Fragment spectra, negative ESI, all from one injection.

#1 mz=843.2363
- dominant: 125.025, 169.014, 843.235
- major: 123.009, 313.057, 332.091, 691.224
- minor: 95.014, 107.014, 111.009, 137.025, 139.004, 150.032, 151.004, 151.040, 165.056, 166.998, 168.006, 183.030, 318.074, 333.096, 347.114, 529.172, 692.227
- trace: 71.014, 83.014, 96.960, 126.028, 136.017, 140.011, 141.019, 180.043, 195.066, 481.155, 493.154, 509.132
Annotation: Composition C40H43O20-; not identified further. Estimated probability 0.91. Collision energy 27.5.
Assigned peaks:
- m/z 71.014 C3H3O2-
- m/z 83.014 C4H3O2-
- m/z 95.014 C5H3O2-
- m/z 111.009 C5H3O3-
- m/z 125.025 C6H5O3-
- m/z 137.025 C7H5O3-
- m/z 141.019 C6H5O4-
- m/z 150.032 C8H6O3-•
- m/z 151.040 C8H7O3-
- m/z 165.056 C9H9O3-
- m/z 169.014 C7H5O5-
- m/z 183.030 C8H7O5-
- m/z 313.057 C13H13O9-
- m/z 332.091 C17H16O7-•
- m/z 347.114 C18H19O7-
- m/z 529.172 C27H29O11-
- m/z 691.224 C33H39O16-
- m/z 843.235 C40H43O20- precursor

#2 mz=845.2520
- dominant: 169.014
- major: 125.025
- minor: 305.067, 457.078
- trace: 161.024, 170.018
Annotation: No annotation. Collision energy 27.5.

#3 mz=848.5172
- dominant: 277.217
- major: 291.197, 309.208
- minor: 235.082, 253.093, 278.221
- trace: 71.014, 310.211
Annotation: No confident match or formula. Collision energy 27.5.

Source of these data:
Organism listed for the study: Persicaria chinensis
Instrument: Q Exactive
Data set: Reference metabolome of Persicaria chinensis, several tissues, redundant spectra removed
